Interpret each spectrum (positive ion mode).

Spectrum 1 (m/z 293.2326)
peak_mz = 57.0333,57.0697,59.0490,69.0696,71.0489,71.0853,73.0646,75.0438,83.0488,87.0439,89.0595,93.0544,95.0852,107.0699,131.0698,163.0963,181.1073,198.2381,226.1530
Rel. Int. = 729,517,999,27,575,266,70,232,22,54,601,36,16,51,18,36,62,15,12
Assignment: Ion C15H33O5+, likely [M+H]+ of C15H32O5; structure open. tR 11.9 min.
Assigned peaks: 57.0333 C3H5O+ | 57.0697 C4H9+ | 59.0490 C3H7O+ | 71.0489 C4H7O+ | 71.0853 C5H11+ | 73.0646 C4H9O+ | 75.0438 C3H7O2+ | 87.0439 C4H7O2+ | 89.0595 C4H9O2+ | 107.0699 C4H11O3+ | 181.1073 C7H17O5+

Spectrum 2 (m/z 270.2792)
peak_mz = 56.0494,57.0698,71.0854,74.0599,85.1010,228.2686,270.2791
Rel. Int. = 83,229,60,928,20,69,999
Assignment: The ion is C17H36NO+. Likely class: Carboxylic acids and derivatives. May be an in-source fragment. tR 11.5 min.
Assigned peaks: 56.0494 C3H6N+ | 57.0698 C4H9+ | 71.0854 C5H11+ | 74.0599 C3H8NO+ | 228.2686 C15H34N+ | 270.2791 C17H36NO+ (precursor)

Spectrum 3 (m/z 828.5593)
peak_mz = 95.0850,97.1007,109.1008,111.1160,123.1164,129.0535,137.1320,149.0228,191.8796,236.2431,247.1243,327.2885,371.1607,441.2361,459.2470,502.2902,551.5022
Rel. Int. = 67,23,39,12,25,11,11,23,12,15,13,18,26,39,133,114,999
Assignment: Level 3: PI 32:0 | C41H79O13P | [M+NH4]+. tR 10.3 min.
Assigned peaks: 95.0850 C7H11+ | 551.5022 C35H67O4+

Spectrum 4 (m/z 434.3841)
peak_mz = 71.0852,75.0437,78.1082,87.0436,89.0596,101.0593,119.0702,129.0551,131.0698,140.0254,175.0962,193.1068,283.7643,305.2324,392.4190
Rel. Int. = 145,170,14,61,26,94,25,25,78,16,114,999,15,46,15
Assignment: The ion is C24H52NO5+. Another ion of the same compound would help confirm this. tR 12.1 min.
Assigned peaks: 71.0852 C5H11+ | 75.0437 C3H7O2+ | 87.0436 C4H7O2+ | 101.0593 C5H9O2+ | 131.0698 C6H11O3+ | 175.0962 C8H15O4+ | 193.1068 C8H17O5+ | 305.2324 C16H33O5+

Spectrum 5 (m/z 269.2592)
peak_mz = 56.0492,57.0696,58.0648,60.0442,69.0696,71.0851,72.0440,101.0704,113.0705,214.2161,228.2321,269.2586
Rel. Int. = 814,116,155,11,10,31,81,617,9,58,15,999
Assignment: Ion C16H33N2O+, likely [M+H]+ of C16H32N2O; structure open. tR 10.8 min.
Assigned peaks: 56.0492 C3H6N+ | 57.0696 C4H9+ | 58.0648 C3H8N+ | 72.0440 C3H6NO+ | 101.0704 C4H9N2O+ | 214.2161 C13H28NO+ | 269.2586 C16H33N2O+ (precursor)

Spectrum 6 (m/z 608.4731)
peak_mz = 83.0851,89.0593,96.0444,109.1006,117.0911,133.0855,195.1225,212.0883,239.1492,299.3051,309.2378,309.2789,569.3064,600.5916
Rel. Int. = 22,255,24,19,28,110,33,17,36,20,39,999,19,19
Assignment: Ion C32H66NO9+, likely [M+NH4]+ of C32H62O9; structure open. tR 11.7 min.
Assigned peaks: 309.2789 C20H37O2+
Chance of each structure for C32H62O9 [M+NH4]+: CCCCCCCCC=CCCCCCCCC(=O)OCCOCCOCCOCCOCCOCCOCCO (in silico) 21% | none of these 79%

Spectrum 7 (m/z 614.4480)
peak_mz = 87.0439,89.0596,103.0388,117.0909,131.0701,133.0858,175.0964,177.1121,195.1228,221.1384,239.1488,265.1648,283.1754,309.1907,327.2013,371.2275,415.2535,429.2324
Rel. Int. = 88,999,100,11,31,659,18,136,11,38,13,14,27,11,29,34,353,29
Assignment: Ion C30H64NO11+, likely [M+NH4]+ of C30H60O11; structure open. Likely class: Carboxylic acids and derivatives. tR 10.7 min.
Assigned peaks: 87.0439 C4H7O2+ | 89.0596 C4H9O2+ | 103.0388 C4H7O3+ | 133.0858 C6H13O3+ | 177.1121 C8H17O4+ | 415.2535 C18H39O10+
Chance of each structure for C30H60O11 [M+NH4]+: CCCCCCCCCCCOCCOCCOCCOCCOCCOCCOCCOCCOCCC(=O)O (in silico) 11% | CCCCCCCCCCCC(=O)OCCOCCOCCOCCOCCOCCOCCOCCOCCO 6% | CCCCCCCCCCCOCCOCCOCCOCCOCCOCCOCCOCCOCC(=O)OC (in silico) 6% | none of these 77%

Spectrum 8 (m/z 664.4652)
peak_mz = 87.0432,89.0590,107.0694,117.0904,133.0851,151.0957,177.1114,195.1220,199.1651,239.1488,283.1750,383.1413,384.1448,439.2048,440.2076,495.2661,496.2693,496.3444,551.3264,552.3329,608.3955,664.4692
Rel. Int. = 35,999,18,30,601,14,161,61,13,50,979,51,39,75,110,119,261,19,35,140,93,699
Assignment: No annotation. tR 11.8 min.

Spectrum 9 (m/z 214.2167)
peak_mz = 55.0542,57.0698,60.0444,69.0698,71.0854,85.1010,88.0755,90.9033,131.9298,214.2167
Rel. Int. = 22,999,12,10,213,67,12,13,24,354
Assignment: The ion is C13H28NO+. tR 10.5 min.
Assigned peaks: 57.0698 C4H9+ | 71.0854 C5H11+ | 85.1010 C6H13+ | 214.2167 C13H28NO+ (precursor)

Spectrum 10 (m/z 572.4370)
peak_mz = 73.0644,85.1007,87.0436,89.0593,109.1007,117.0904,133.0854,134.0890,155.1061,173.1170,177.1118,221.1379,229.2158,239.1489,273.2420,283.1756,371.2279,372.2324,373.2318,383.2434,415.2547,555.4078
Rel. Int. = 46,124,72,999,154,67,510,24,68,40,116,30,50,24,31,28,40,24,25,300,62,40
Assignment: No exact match. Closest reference: Polidocanol, CCCCCCCCCCCCOCCOCCOCCOCCOCCOCCOCCOCCOCCO ([M+NH4]+ 600.4681), shifted by -28.0313 (-C2H4). (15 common, 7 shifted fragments) Likely C28H58O10, observed as [M+NH4]+. The scaffold is a hypothesis. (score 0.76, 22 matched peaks). tR 10.2 min.
Assigned peaks: 73.0644 C4H9O+ | 85.1007 C6H13+ | 87.0436 C4H7O2+ | 89.0593 C4H9O2+ | 117.0904 C6H13O2+ | 133.0854 C6H13O3+ | 177.1118 C8H17O4+ | 221.1379 C10H21O5+ | 229.2158 C14H29O2+ | 239.1489 C10H23O6+ | 273.2420 C16H33O3+ | 283.1756 C12H27O7+ | 371.2279 C16H35O9+ | 415.2547 C18H39O10+ | 555.4078 C28H59O10+

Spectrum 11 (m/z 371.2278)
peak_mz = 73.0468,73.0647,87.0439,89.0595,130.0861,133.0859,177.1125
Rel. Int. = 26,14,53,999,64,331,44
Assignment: The ion is C16H35O9+. Likely class: Organooxygen compounds. May be an in-source fragment. tR 10.8 min.
Assigned peaks: 87.0439 C4H7O2+ | 89.0595 C4H9O2+ | 133.0859 C6H13O3+ | 177.1125 C8H17O4+

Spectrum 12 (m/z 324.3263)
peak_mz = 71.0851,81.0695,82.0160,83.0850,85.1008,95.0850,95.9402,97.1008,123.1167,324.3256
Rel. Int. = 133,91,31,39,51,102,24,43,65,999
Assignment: The ion is C21H42NO+. tR 10.6 min.
Assigned peaks: 71.0851 C5H11+ | 81.0695 C6H9+ | 83.0850 C6H11+ | 85.1008 C6H13+ | 95.0850 C7H11+ | 97.1008 C7H13+ | 123.1167 C9H15+ | 324.3256 C21H42NO+ (precursor)

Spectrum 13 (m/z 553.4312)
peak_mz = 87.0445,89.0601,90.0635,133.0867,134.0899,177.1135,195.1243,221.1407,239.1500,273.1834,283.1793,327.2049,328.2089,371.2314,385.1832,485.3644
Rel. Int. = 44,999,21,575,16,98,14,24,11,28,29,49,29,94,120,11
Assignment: The ion is C29H61O9+. Another ion of the same compound would help confirm this. tR 11.1 min.
Assigned peaks: 87.0445 C4H7O2+ | 89.0601 C4H9O2+ | 133.0867 C6H13O3+

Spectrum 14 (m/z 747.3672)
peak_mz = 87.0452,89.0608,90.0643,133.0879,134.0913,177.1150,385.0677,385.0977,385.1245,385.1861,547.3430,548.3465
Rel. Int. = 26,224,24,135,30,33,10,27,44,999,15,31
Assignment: Unassigned. tR 12.1 min.

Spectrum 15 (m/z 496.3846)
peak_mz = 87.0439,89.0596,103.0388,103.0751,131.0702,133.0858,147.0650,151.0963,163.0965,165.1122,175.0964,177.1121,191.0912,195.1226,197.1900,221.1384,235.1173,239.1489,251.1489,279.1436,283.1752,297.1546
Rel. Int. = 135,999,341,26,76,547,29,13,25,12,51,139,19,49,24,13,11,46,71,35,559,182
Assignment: Ion C25H54NO8+, likely [M+NH4]+ of C25H50O8; structure open. Likely class: Carboxylic acids and derivatives. tR 11.0 min.
Assigned peaks: 87.0439 C4H7O2+ | 89.0596 C4H9O2+ | 103.0388 C4H7O3+ | 131.0702 C6H11O3+ | 133.0858 C6H13O3+ | 175.0964 C8H15O4+ | 177.1121 C8H17O4+ | 195.1226 C8H19O5+ | 239.1489 C10H23O6+ | 251.1489 C11H23O6+ | 283.1752 C12H27O7+ | 297.1546 C12H25O8+
Chance of each structure for C25H50O8 [M+NH4]+: CCCCCCCCCCCCCOCCOCCOCCOCCOCCOCC(=O)O 7% | CCCCCCCCCCCCCOC(=O)COCCOCCOCCOCCOCCO (in silico) 3% | none of these 90%

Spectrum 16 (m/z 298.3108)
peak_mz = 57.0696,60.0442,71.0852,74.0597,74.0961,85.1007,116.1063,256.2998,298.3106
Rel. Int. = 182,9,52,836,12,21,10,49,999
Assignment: Ion C19H40NO+, likely [M+H]+ of C19H39NO; structure open. tR 12.2 min.
Assigned peaks: 57.0696 C4H9+ | 71.0852 C5H11+ | 74.0597 C3H8NO+ | 256.2998 C17H38N+ | 298.3106 C19H40NO+ (precursor)
Chance of each structure for C19H39NO [M+H]+: N-hexadecyl-N-methylacetamide, CCCCCCCCCCCCCCCCN(C)C(C)=O 18% | none of these 82%

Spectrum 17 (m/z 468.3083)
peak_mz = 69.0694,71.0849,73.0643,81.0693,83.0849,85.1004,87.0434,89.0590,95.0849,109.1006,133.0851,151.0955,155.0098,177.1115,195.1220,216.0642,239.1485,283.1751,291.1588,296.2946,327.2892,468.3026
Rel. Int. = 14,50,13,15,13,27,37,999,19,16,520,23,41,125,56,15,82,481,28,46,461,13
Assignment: lysophosphatidylethanolamine; LPE 17:0; C22H46NO7P; [M+H]+. tR 10.6 min.
Assigned peaks: 71.0849 C5H11+ | 89.0590 C4H9O2+ | 133.0851 C6H13O3+ | 155.0098 C3H8O5P+ | 177.1115 C8H17O4+ | 296.2946 C19H38NO+ | 327.2892 C20H39O3+ | 468.3026 C22H47NO7P+ (precursor)

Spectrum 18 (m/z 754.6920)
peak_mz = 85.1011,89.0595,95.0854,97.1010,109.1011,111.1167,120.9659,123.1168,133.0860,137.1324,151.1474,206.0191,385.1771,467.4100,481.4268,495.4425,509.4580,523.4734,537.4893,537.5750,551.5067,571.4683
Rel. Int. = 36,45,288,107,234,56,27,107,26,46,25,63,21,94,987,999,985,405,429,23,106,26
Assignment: Level 3: TG 43:0 | C46H88O6 | [M+NH4]+. tR 12.6 min.
Assigned peaks: 95.0854 C7H11+ | 97.1010 C7H13+ | 109.1011 C8H13+ | 111.1167 C8H15+ | 123.1168 C9H15+ | 137.1324 C10H17+ | 467.4100 C29H55O4+ | 523.4734 C33H63O4+

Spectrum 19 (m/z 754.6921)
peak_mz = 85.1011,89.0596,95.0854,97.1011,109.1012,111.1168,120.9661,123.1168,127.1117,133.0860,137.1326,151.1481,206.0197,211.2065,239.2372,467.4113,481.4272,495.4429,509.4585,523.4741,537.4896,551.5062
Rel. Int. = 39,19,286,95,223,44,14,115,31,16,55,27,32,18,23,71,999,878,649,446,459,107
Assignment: triacylglycerol; TG 43:0; C46H88O6; [M+NH4]+. Sum composition; the individual chains are not resolved. tR 12.0 min.
Assigned peaks: 95.0854 C7H11+ | 97.1011 C7H13+ | 109.1012 C8H13+ | 111.1168 C8H15+ | 123.1168 C9H15+ | 137.1326 C10H17+

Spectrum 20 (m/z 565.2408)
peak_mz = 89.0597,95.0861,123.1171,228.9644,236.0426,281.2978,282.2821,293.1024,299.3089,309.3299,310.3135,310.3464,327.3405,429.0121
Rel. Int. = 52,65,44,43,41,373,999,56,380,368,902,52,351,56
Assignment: Unknown. tR 10.3 min.

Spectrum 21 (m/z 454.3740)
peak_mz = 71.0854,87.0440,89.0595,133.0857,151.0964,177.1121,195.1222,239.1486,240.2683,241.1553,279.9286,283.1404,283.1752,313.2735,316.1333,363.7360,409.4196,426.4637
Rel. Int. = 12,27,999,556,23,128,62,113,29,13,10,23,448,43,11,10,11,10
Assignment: Ion C23H52NO7+, likely [M+NH4]+ of C23H48O7; structure open. tR 10.5 min.
Assigned peaks: 89.0595 C4H9O2+ | 133.0857 C6H13O3+ | 177.1121 C8H17O4+ | 195.1222 C8H19O5+ | 239.1486 C10H23O6+ | 283.1752 C12H27O7+
Chance of each structure for C23H48O7 [M+NH4]+: CCCCCCCCCCCOCCOCCOCCOCCOCCOCCO 13% | CCCCCCCCCC(C)OCCOCCOCCOCCOCCOCCO (in silico) 11% | CCCCCCC(CCCC)OCCOCCOCCOCCOCCOCCO 3% | CCCCCCCCC(CC)OCCOCCOCCOCCOCCOCCO (in silico) 3% | none of these 70%

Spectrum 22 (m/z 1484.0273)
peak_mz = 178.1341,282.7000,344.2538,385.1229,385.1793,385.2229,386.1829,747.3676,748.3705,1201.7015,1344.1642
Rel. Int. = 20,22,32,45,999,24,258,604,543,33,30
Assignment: Unassigned. tR 11.9 min.

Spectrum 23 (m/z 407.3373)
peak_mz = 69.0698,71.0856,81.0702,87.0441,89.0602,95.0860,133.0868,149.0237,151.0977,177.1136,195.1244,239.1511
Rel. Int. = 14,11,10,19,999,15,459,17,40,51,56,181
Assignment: The ion is C22H47O6+. Another ion of the same compound would help confirm this. tR 10.9 min.

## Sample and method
Species: Escherichia coli
MS platform: Orbitrap ID-X
Extract: butanol
Method: Orbitrap ID-X LC-MS/MS
Dataset: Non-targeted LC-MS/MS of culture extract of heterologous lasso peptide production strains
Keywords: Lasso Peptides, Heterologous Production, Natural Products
